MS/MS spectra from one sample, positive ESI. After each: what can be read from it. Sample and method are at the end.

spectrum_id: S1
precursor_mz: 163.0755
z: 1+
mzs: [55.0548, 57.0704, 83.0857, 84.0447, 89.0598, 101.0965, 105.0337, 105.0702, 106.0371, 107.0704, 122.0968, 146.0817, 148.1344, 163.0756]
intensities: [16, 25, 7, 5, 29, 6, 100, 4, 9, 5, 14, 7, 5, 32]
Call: Composition C10H11O2+; not identified further. Confidence 1.00. Retention 254 s.
Possible structures for C10H10O2 [M+H]+ (probability): Benzoylacetone, CC(=O)CC(=O)c1ccccc1: 0.27 | Allyl benzoate, C=CCOC(=O)c1ccccc1: 0.10 | not listed: 0.63
Fragment ions: 163.0756 C10H11O2+ (precursor) | 105.0702 C8H9+ (C2H2O2 lost) | 105.0337 C7H5O+ (C3H6O lost) | 55.0548 C4H7+

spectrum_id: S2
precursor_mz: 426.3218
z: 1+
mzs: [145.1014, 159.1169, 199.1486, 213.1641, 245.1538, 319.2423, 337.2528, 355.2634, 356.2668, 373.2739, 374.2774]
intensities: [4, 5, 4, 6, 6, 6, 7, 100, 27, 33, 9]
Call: Neutral formula C24H40O5 ([M+NH4]+); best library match cholic acid, SMILES CC(CCC(=O)O)C1CCC2C3C(O)CC4CC(O)CCC4(C)C3CC(O)C12C. Retention 259 s.
Fragment ions: 373.2739 C24H37O3+ (2 H2O + NH3 lost) | 355.2634 C24H35O2+ (H9NO3 lost) | 337.2528 C24H33O+ (H11NO4 lost) | 213.1641 C16H21+ | 199.1486 C15H19+ | 159.1169 C12H15+ | 145.1014 C11H13+

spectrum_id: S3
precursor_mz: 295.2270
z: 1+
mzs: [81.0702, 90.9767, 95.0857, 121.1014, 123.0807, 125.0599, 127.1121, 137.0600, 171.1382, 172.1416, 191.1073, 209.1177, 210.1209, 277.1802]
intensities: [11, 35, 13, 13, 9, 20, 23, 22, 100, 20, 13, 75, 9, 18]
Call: Composition C18H31O3+; not identified further. Confidence 1.00. Retention 263 s.
Fragment ions: 209.1177 C12H17O3+ (C6H14 lost) | 171.1382 C10H19O2+ | 137.0600 C8H9O2+ | 127.1121 C8H15O+ | 125.0599 C7H9O2+ | 123.0807 C8H11O+ | 121.1014 C9H13+ | 95.0857 C7H11+ | 81.0702 C6H9+

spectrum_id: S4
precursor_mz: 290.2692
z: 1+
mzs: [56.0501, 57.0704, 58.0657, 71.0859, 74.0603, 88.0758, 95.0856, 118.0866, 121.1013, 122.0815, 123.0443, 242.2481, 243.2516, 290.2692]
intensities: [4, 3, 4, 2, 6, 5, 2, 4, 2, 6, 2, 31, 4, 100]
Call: Composition C16H36NO3+; not identified further. Likely class: Organonitrogen compounds. Confidence 0.99. Retention 264 s.
Fragment ions: 290.2692 C16H36NO3+ (precursor) | 242.2481 C15H32NO+ (CH4O2 lost) | 122.0815 C4H12NO3+ | 121.1013 C9H13+ | 118.0866 C5H12NO2+ | 95.0856 C7H11+ | 88.0758 C4H10NO+ | 74.0603 C3H8NO+ | 71.0859 C5H11+ | 58.0657 C3H8N+ | 57.0704 C4H9+ | 56.0501 C3H6N+

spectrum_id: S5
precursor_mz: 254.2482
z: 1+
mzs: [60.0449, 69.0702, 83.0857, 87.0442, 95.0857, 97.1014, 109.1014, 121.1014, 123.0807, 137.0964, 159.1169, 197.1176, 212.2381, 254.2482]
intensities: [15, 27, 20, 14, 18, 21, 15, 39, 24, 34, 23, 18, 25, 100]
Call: Composition C16H32NO+; not identified further. Confidence 0.99. Retention 267 s.
Fragment ions: 254.2482 C16H32NO+ (precursor) | 212.2381 C14H30N+ (C2H2O lost) | 137.0964 C9H13O+ | 123.0807 C8H11O+ | 121.1014 C9H13+ | 109.1014 C8H13+ | 97.1014 C7H13+ | 95.0857 C7H11+ | 83.0857 C6H11+ | 69.0702 C5H9+ | 60.0449 C2H6NO+

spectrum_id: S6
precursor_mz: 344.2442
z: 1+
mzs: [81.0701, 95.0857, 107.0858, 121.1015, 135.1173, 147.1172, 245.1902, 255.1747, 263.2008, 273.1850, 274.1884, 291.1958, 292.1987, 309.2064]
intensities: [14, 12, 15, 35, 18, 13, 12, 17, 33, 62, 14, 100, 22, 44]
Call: Ion C18H34NO5+, likely [M+NH4]+ of C18H30O5; structure open. Confidence 0.98. Retention 267 s.
Fragment ions: 309.2064 C18H29O4+ (H2O + NH3 lost) | 291.1958 C18H27O3+ (2 H2O + NH3 lost) | 273.1850 C18H25O2+ (H9NO3 lost) | 263.2008 C17H27O2+ (CH7NO3 lost) | 255.1747 C18H23O+ (H11NO4 lost) | 245.1902 C17H25O+ (CH9NO4 lost) | 147.1172 C11H15+ | 135.1173 C10H15+ | 121.1015 C9H13+ | 107.0858 C8H11+ | 95.0857 C7H11+ | 81.0701 C6H9+

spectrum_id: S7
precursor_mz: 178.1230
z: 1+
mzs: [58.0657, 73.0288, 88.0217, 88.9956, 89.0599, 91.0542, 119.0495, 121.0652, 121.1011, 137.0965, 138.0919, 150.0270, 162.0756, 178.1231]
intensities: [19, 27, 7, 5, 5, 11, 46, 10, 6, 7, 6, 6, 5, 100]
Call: Composition C11H16NO+; not identified further. Confidence 1.00. Retention 269 s.
Possible structures for C11H16NO [M]+ (probability): trimethyl(phenacyl)azanium, C[N+](C)(C)CC(=O)c1ccccc1: 0.26 | (2-formylphenyl)methyl-trimethylazanium, C[N+](C)(C)Cc1ccccc1C=O: 0.20 | (3-formylphenyl)methyl-trimethylazanium, C[N+](C)(C)Cc1cccc(C=O)c1: 0.13 | [(E)-2-(4-hydroxyphenyl)ethenyl]-trimethylazanium, C[N+](C)(C)C=Cc1ccc(O)cc1: 0.12 | (4-formylphenyl)methyl-trimethylazanium, C[N+](C)(C)Cc1ccc(C=O)cc1: 0.05 | not listed: 0.24
Fragment ions: 178.1231 C11H16NO+ (precursor) | 138.0919 C8H12NO+ (C3H4 lost) | 137.0965 C9H13O+ (C2H3N lost) | 121.1011 C9H13+ (C2H3NO lost) | 121.0652 C8H9O+ (C3H7N lost) | 119.0495 C8H7O+ (C3H9N lost) | 91.0542 C7H7+ (C4H9NO lost) | 58.0657 C3H8N+

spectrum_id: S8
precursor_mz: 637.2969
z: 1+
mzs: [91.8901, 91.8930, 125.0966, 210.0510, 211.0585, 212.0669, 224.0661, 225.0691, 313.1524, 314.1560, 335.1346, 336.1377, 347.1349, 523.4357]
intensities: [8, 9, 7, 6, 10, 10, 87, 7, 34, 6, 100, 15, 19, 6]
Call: No annotation. Retention 271 s.

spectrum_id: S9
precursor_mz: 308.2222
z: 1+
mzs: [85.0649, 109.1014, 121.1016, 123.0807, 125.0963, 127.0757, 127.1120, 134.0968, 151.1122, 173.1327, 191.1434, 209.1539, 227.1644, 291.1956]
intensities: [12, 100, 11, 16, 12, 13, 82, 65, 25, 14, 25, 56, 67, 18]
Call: Composition C18H30NO3+; not identified further. Confidence 0.99. Retention 277 s.
Fragment ions: 291.1956 C18H27O3+ (NH3 lost) | 227.1644 C13H23O3+ (C5H7N lost) | 209.1539 C13H21O2+ (C5H9NO lost) | 191.1434 C13H19O+ | 173.1327 C13H17+ | 151.1122 C10H15O+ | 134.0968 C9H12N+ | 127.1120 C8H15O+ | 127.0757 C7H11O2+ | 125.0963 C8H13O+ | 123.0807 C8H11O+ | 121.1016 C9H13+ | 109.1014 C8H13+ | 85.0649 C5H9O+

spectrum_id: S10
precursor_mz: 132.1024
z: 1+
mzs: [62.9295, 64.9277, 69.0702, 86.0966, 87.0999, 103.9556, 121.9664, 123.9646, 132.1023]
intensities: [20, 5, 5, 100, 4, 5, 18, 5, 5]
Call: Ion C6H14NO2+, likely [M+H]+ of C6H13NO2; structure open. Confidence 1.00. Retention 279 s.
Possible structures for C6H13NO2 [M+H]+ (probability): Leucine, CC(C)CC(N)C(=O)O: 0.34 | Isoleucine, CCC(C)C(N)C(=O)O: 0.13 | not listed: 0.53
Fragment ions: 132.1023 C6H14NO2+ (precursor) | 86.0966 C5H12N+ (CH2O2 lost) | 69.0702 C5H9+ (CH5NO2 lost)

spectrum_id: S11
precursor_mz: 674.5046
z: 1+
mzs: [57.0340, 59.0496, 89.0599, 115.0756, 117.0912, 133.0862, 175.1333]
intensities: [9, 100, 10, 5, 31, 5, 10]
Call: Best structure, with high confidence: PPG (11), CC(O)COC(C)COC(C)COC(C)COC(C)COC(C)COC(C)COC(C)COC(C)COC(C)COC(C)CO (C33H68O12, [M+NH4]+). Likely class: Organooxygen compounds. Confidence 0.93. Retention 283 s.
Possible structures for C33H68O12 [M+NH4]+ (probability): PPG (11), CC(O)COC(C)COC(C)COC(C)COC(C)COC(C)COC(C)COC(C)COC(C)COC(C)COC(C)CO: 0.93 | not listed: 0.07
Fragment ions: 175.1333 C9H19O3+ | 133.0862 C6H13O3+ | 117.0912 C6H13O2+ | 115.0756 C6H11O2+ | 89.0599 C4H9O2+ (*COC(C)CO) | 59.0496 C3H7O+ | 57.0340 C3H5O+

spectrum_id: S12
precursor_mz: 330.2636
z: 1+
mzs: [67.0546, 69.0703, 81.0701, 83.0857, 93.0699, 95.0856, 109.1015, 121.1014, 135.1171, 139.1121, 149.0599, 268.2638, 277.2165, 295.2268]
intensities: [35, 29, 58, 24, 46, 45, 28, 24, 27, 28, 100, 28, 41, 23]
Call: Composition C18H36NO4+; not identified further. Confidence 1.00. Retention 292 s.
Fragment ions: 295.2268 C18H31O3+ (H2O + NH3 lost) | 277.2165 C18H29O2+ (2 H2O + NH3 lost) | 268.2638 C17H34NO+ (CH2O3 lost) | 149.0599 C9H9O2+ | 139.1121 C9H15O+ | 135.1171 C10H15+ | 121.1014 C9H13+ | 109.1015 C8H13+ | 95.0856 C7H11+ | 93.0699 C7H9+ | 83.0857 C6H11+ | 81.0701 C6H9+ | 69.0703 C5H9+ | 67.0546 C5H7+

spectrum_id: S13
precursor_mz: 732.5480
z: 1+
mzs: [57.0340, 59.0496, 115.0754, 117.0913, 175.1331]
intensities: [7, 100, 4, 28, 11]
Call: Best structure, with high confidence: PPG (12), CC(O)COC(C)COC(C)COC(C)COC(C)COC(C)COC(C)COC(C)COC(C)COC(C)COC(C)COC(C)CO (C36H74O13, [M+NH4]+). Confidence 0.93. Retention 297 s.
Possible structures for C36H74O13 [M+NH4]+ (probability): PPG (12), CC(O)COC(C)COC(C)COC(C)COC(C)COC(C)COC(C)COC(C)COC(C)COC(C)COC(C)COC(C)CO: 0.93 | not listed: 0.07
Fragment ions: 175.1331 C9H19O3+ | 117.0913 C6H13O2+ | 115.0754 C6H11O2+ | 59.0496 C3H7O+ | 57.0340 C3H5O+

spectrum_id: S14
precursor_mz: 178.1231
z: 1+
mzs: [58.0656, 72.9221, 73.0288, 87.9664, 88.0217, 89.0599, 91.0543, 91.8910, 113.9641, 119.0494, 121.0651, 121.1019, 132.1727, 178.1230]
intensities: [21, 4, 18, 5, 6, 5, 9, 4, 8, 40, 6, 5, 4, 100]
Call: Composition C11H16NO+; not identified further. Confidence 1.00. Retention 310 s.
Possible structures for C11H16NO [M]+ (probability): trimethyl(phenacyl)azanium, C[N+](C)(C)CC(=O)c1ccccc1: 0.26 | (2-formylphenyl)methyl-trimethylazanium, C[N+](C)(C)Cc1ccccc1C=O: 0.20 | (3-formylphenyl)methyl-trimethylazanium, C[N+](C)(C)Cc1cccc(C=O)c1: 0.13 | [(E)-2-(4-hydroxyphenyl)ethenyl]-trimethylazanium, C[N+](C)(C)C=Cc1ccc(O)cc1: 0.12 | (4-formylphenyl)methyl-trimethylazanium, C[N+](C)(C)Cc1ccc(C=O)cc1: 0.05 | not listed: 0.24
Fragment ions: 178.1230 C11H16NO+ (precursor) | 121.1019 C9H13+ (C2H3NO lost) | 121.0651 C8H9O+ (C3H7N lost) | 119.0494 C8H7O+ (C3H9N lost) | 91.0543 C7H7+ (C4H9NO lost) | 58.0656 C3H8N+

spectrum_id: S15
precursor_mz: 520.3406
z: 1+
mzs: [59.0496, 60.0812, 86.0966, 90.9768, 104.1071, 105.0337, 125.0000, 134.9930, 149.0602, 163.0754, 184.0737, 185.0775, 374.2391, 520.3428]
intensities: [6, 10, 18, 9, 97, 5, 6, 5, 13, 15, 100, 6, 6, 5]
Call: lysophosphatidylcholine; LPC 18:2; C26H50NO7P; [M+H]+. Retention 311 s.
Fragment ions: 520.3428 C26H51NO7P+ (precursor) | 184.0737 C5H15NO4P+ | 163.0754 C10H11O2+ | 149.0602 C9H9O2+ | 125.0000 C2H6O4P+ | 105.0337 C7H5O+ | 104.1071 C5H14NO+ | 86.0966 C5H12N+ | 60.0812 C3H10N+ | 59.0496 C3H7O+

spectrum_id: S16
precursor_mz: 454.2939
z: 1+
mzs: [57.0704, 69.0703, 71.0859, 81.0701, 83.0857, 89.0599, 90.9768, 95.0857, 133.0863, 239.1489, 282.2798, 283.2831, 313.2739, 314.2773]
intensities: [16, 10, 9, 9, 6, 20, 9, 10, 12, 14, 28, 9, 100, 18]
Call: [M+H]+ of LPE 16:0, C21H44NO7P (rule-based lipid annotation). Retention 312 s.
Fragment ions: 313.2739 C19H37O3+ | 282.2798 C18H36NO+ | 133.0863 C6H13O3+ | 95.0857 C7H11+ | 89.0599 C4H9O2+ | 83.0857 C6H11+ | 81.0701 C6H9+ | 71.0859 C5H11+ | 69.0703 C5H9+ | 57.0704 C4H9+

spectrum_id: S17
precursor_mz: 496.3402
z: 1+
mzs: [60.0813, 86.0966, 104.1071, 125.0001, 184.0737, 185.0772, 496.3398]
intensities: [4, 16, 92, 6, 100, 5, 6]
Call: Level 3: LPC 16:0 | C24H50NO7P | [M+H]+. Retention 321 s.
Fragment ions: 496.3398 C24H51NO7P+ (precursor) | 184.0737 C5H15NO4P+ | 125.0001 C2H6O4P+ | 104.1071 C5H14NO+ | 86.0966 C5H12N+ | 60.0813 C3H10N+

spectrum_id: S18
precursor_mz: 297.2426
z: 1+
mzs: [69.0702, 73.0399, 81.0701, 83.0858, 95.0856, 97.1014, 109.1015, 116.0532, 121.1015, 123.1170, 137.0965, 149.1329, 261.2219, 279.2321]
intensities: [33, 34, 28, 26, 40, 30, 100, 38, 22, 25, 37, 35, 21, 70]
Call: Ion C18H33O3+, likely [M+H]+ of C18H32O3; structure open. Confidence 0.70. Retention 323 s.
Fragment ions: 279.2321 C18H31O2+ (H2O lost) | 261.2219 C18H29O+ (2 H2O lost) | 149.1329 C11H17+ | 137.0965 C9H13O+ | 123.1170 C9H15+ | 121.1015 C9H13+ | 109.1015 C8H13+ | 97.1014 C7H13+ | 95.0856 C7H11+ | 83.0858 C6H11+ | 81.0701 C6H9+ | 69.0702 C5H9+

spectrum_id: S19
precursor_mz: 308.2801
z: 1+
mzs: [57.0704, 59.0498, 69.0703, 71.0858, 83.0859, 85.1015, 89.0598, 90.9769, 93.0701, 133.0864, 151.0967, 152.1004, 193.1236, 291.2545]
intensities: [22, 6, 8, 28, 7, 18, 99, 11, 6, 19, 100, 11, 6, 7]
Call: Ion C16H38NO4+, likely [M+NH4]+ of C16H34O4; structure open. Likely class: Organooxygen compounds. Confidence 0.97. Retention 325 s.
Possible structures for C16H34O4 [M+NH4]+ (probability): 2-[2-(2-decoxyethoxy)ethoxy]ethanol, CCCCCCCCCCOCCOCCOCCO: 0.49 | 2-[2-[2-(8-methylnonoxy)ethoxy]ethoxy]ethanol, CC(C)CCCCCCCOCCOCCOCCO: 0.14 | 2-[2-[2-(3-methylnonoxy)ethoxy]ethoxy]ethanol, CCCCCCC(C)CCOCCOCCOCCO: 0.06 | 2-[2-[2-(7-methylnonoxy)ethoxy]ethoxy]ethanol, CCC(C)CCCCCCOCCOCCOCCO: 0.04 | not listed: 0.27
Fragment ions: 291.2545 C16H35O4+ (NH3 lost) | 151.0967 C6H15O4+ | 93.0701 C7H9+ | 85.1015 C6H13+ | 83.0859 C6H11+ | 71.0858 C5H11+ | 69.0703 C5H9+ | 59.0498 C3H7O+ | 57.0704 C4H9+

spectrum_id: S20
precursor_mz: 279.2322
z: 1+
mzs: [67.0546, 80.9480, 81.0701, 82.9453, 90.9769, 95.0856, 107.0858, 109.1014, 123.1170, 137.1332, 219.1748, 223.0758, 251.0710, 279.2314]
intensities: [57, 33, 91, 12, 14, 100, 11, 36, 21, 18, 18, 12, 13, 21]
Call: Composition C18H31O2+; not identified further. Likely class: Fatty Acyls. Confidence 1.00. Retention 326 s.
Fragment ions: 279.2314 C18H31O2+ (precursor) | 219.1748 C15H23O+ (C3H8O lost) | 137.1332 C10H17+ | 123.1170 C9H15+ | 109.1014 C8H13+ | 107.0858 C8H11+ | 95.0856 C7H11+ | 81.0701 C6H9+ | 67.0546 C5H7+

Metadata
Species: Homo sapiens
MS platform: Q Exactive
Study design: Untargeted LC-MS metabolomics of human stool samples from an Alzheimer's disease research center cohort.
Material: stool
Data set: U19 Stanford ADRC Samples
Repository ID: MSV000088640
